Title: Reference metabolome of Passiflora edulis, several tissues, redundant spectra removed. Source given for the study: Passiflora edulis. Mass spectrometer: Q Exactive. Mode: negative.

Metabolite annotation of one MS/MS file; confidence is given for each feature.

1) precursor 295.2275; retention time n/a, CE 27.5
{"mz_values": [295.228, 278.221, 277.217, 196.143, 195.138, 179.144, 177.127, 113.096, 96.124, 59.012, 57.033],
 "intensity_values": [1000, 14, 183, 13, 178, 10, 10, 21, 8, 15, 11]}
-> [M-H]- of FA 18:2;O, C18H32O3; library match, given at the level the spectrum supports. (fatty acid).
Peak assignments: 179.144 = C12H19O-; 277.217 = C18H29O2- (loss of H2O); 295.228 = C18H31O3- precursor

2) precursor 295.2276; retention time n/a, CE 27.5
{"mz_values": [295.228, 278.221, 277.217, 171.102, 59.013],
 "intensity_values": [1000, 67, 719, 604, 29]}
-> [M-H]- of FA 18:2;O, C18H32O3; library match, given at the level the spectrum supports. Belongs to fatty acid.
Peak assignments: 277.217 = C18H29O2- (loss of H2O); 295.228 = C18H31O3- precursor

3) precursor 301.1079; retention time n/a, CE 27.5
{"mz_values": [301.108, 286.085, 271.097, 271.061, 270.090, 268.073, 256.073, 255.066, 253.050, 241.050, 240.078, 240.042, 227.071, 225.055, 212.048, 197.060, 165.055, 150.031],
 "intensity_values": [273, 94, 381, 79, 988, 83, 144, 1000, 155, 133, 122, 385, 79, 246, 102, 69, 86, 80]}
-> C17H17O5-; most likely C17H18O5 as [M-H]-. No structure assigned. (p = 0.99).
Peak assignments: 212.048 = C13H8O3-•; 225.055 = C14H9O3- (loss of C3H8O2); 227.071 = C14H11O3- (loss of C3H6O2); 240.042 = C14H8O4-•; 253.050 = C15H9O4- (loss of C2H8O); 255.066 = C15H11O4- (loss of C2H6O); 270.090 = C16H14O4-•; 271.061 = C15H11O5- (loss of C2H6); 301.108 = C17H17O5- precursor

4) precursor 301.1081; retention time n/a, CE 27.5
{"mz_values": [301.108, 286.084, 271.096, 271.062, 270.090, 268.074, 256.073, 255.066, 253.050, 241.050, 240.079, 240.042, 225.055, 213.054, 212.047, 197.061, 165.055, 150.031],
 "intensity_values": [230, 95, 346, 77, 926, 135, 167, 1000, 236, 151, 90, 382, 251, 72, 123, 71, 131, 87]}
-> C17H17O5-; most likely C17H18O5 as [M-H]-. No structure assigned. (p = 0.99).
Peak assignments: 165.055 = C9H9O3-; 197.061 = C13H9O2-; 241.050 = C14H9O4- (loss of C3H8O); 253.050 = C15H9O4- (loss of C2H8O); 255.066 = C15H11O4- (loss of C2H6O); 268.074 = C16H12O4-•; 270.090 = C16H14O4-•; 271.062 = C15H11O5- (loss of C2H6); 301.108 = C17H17O5- precursor

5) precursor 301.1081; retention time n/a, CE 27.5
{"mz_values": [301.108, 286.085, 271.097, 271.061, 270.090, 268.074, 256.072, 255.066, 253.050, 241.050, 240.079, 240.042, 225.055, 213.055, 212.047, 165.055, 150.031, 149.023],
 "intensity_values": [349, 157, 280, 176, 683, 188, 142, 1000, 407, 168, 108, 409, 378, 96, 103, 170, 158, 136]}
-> C17H17O5-; most likely C17H18O5 as [M-H]-. No structure assigned. (p = 0.99).
Peak assignments: 213.055 = C13H9O3- (loss of C4H8O2); 225.055 = C14H9O3- (loss of C3H8O2); 240.042 = C14H8O4-•; 240.079 = C15H12O3-•; 253.050 = C15H9O4- (loss of C2H8O); 255.066 = C15H11O4- (loss of C2H6O); 268.074 = C16H12O4-•; 270.090 = C16H14O4-•; 271.061 = C15H11O5- (loss of C2H6); 286.085 = C16H14O5-•; 301.108 = C17H17O5- precursor

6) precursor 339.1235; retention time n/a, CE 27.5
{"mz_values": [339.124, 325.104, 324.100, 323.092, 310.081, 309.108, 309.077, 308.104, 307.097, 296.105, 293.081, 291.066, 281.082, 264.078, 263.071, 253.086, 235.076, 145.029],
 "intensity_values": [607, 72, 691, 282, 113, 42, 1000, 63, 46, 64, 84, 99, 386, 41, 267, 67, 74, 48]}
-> C20H19O5-; most likely C20H20O5 as [M-H]-. No structure assigned. (p = 0.99).
Peak assignments: 145.029 = C9H5O2-; 235.076 = C16H11O2-; 263.071 = C17H11O3- (loss of C3H8O2); 281.082 = C17H13O4- (loss of C3H6O); 291.066 = C18H11O4- (loss of C2H8O); 309.077 = C18H13O5- (loss of C2H6); 323.092 = C19H15O5- (loss of CH4); 339.124 = C20H19O5- precursor

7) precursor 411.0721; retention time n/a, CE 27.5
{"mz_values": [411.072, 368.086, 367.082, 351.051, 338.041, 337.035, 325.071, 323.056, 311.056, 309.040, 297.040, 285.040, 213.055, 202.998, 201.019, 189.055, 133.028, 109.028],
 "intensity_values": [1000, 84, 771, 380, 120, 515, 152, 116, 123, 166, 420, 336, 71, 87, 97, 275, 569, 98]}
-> The ion is C21H15O9-. (p = 1.00).
Peak assignments: 189.055 = C11H9O3-; 285.040 = C15H9O6-; 297.040 = C16H9O6-; 309.040 = C17H9O6-; 311.056 = C17H11O6-; 323.056 = C18H11O6- (loss of C3H4O3); 351.051 = C19H11O7- (loss of C2H4O2); 367.082 = C20H15O7- (loss of CO2); 411.072 = C21H15O9- precursor

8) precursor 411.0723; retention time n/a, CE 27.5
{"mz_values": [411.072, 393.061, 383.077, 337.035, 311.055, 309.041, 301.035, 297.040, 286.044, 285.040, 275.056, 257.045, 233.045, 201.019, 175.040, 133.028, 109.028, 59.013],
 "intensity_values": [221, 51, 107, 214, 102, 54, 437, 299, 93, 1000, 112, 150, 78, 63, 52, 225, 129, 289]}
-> The ion is C21H15O9-. (p = 1.00).
Peak assignments: 175.040 = C10H7O3-; 257.045 = C14H9O5-; 275.056 = C14H11O6-; 285.040 = C15H9O6-; 297.040 = C16H9O6-; 301.035 = C15H9O7-; 309.041 = C17H9O6-; 383.077 = C20H15O8- (loss of CO); 393.061 = C21H13O8- (loss of H2O); 411.072 = C21H15O9- precursor

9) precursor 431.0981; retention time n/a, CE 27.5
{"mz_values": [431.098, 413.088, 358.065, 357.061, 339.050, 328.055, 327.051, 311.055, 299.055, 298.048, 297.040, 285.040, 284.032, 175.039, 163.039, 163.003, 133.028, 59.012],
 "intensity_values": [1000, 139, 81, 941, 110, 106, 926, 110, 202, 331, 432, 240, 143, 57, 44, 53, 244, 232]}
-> The ion is C21H19O10-. Likely class: Flavonoids. (p = 1.00).
Peak assignments: 284.032 = C15H8O6-•; 297.040 = C16H9O6-; 327.051 = C17H11O7-; 357.061 = C18H13O8- (loss of C3H6O2); 413.088 = C21H17O9- (loss of H2O); 431.098 = C21H19O10- precursor

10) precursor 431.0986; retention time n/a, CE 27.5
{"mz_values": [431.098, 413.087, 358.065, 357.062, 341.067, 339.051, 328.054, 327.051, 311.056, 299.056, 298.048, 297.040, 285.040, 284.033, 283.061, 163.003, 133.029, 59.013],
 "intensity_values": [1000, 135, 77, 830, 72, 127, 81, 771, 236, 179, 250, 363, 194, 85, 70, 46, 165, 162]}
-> The ion is C21H19O10-. Likely class: Flavonoids. (p = 1.00).
Peak assignments: 283.061 = C16H11O5-; 284.033 = C15H8O6-•; 285.040 = C15H9O6-; 297.040 = C16H9O6-; 311.056 = C17H11O6-; 327.051 = C17H11O7-; 339.051 = C18H11O7- (loss of C3H8O3); 341.067 = C18H13O7- (loss of C3H6O3); 357.062 = C18H13O8- (loss of C3H6O2); 431.098 = C21H19O10- precursor

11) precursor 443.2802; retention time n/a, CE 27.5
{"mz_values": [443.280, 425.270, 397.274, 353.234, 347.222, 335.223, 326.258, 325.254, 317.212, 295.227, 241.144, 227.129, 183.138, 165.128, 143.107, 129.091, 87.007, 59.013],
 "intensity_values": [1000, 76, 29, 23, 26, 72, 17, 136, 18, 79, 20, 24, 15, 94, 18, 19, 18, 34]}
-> The ion is C27H39O5-. (p = 0.99).
Peak assignments: 143.107 = C8H15O2-; 227.129 = C12H19O4-; 317.212 = C20H29O3-; 325.254 = C23H33O-; 335.223 = C20H31O4-; 347.222 = C21H31O4- (loss of C6H8O); 353.234 = C20H33O5- (loss of C7H6); 425.270 = C27H37O4- (loss of H2O); 443.280 = C27H39O5- precursor

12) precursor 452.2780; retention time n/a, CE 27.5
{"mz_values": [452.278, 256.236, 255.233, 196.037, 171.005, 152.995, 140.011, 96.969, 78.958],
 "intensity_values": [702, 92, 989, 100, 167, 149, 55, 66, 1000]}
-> [M-H]- of LPE 16:0, C21H44NO7P (rule-based lipid annotation).
Peak assignments: 255.233 = C16H31O2-; 452.278 = C21H43NO7P- precursor

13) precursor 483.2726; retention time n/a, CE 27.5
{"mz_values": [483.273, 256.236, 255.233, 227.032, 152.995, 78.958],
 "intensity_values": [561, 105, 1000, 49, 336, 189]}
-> Lipid: LPG 16:0 (C22H45O9P, [M-H]-).
Peak assignments: 227.032 = C6H12O7P-; 255.233 = C16H31O2-; 483.273 = C22H44O9P- precursor

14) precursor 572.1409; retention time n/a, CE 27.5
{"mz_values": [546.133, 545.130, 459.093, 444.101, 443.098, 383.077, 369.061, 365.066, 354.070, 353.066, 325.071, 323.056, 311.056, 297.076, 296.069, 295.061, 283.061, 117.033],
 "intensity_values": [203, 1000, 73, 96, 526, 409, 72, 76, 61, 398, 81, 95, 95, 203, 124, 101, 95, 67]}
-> C27H26NO13-; most likely C27H27NO13 as [M-H]-. No structure assigned. (p = 0.99).
Peak assignments: 283.061 = C16H11O5-; 295.061 = C17H11O5-; 296.069 = C17H12O5-•; 297.076 = C17H13O5-; 311.056 = C17H11O6-; 323.056 = C18H11O6-; 353.066 = C19H13O7-; 369.061 = C19H13O8-; 383.077 = C20H15O8-; 443.098 = C22H19O10-; 545.130 = C26H25O13- (loss of HCN)

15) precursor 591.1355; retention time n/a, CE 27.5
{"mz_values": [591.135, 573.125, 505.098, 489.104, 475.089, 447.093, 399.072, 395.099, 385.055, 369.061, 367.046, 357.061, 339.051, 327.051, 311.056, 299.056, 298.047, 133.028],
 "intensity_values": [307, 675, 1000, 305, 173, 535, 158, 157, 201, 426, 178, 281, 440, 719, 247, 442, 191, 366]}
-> The ion is C27H27O15-. Likely class: Flavonoids. (p = 1.00).
Peak assignments: 311.056 = C17H11O6-; 327.051 = C17H11O7-; 339.051 = C18H11O7-; 367.046 = C19H11O8-; 369.061 = C19H13O8-; 395.099 = C18H19O10-; 475.089 = C22H19O12-; 489.104 = C23H21O12-; 505.098 = C23H21O13- (loss of C4H6O2); 573.125 = C27H25O14- (loss of H2O); 591.135 = C27H27O15- precursor

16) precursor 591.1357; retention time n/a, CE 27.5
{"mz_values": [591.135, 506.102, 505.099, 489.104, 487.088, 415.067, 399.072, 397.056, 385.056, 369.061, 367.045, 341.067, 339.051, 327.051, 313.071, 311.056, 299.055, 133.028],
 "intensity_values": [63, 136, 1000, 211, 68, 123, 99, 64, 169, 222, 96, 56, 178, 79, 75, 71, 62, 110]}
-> The ion is C27H27O15-. (p = 1.00).
Peak assignments: 341.067 = C18H13O7-; 369.061 = C19H13O8-; 385.056 = C19H13O9-; 399.072 = C20H15O9-; 415.067 = C20H15O10-; 487.088 = C23H19O12-; 489.104 = C23H21O12-; 505.099 = C23H21O13- (loss of C4H6O2); 591.135 = C27H27O15- precursor

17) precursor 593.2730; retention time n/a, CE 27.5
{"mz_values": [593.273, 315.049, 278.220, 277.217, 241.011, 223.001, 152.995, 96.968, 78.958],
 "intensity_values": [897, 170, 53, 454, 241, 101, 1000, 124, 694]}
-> [M-H]- of LPI 18:3, C27H47O12P (rule-based lipid annotation).
Peak assignments: 241.011 = C6H10O8P-; 277.217 = C18H29O2-; 315.049 = C9H16O10P-; 593.273 = C27H46O12P- precursor

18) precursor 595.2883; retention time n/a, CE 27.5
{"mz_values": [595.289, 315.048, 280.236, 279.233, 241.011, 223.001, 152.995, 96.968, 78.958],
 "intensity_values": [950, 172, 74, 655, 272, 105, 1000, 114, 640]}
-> Level 3: LPI 18:2 | C27H49O12P | [M-H]-.
Peak assignments: 279.233 = C18H31O2-; 315.048 = C9H16O10P-; 595.289 = C27H48O12P- precursor

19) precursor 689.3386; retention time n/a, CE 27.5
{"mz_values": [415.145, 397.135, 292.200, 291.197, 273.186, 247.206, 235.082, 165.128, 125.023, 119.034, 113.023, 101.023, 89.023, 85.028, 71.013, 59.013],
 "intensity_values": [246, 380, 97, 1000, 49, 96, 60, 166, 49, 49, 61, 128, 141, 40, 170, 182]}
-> The ion is C33H53O15-. Likely class: Fatty Acyls. (p = 0.96).
Peak assignments: 235.082 = C9H15O7-; 247.206 = C17H27O-; 273.186 = C18H25O2-; 291.197 = C18H27O3-; 397.135 = C15H25O12-; 415.145 = C15H27O13-
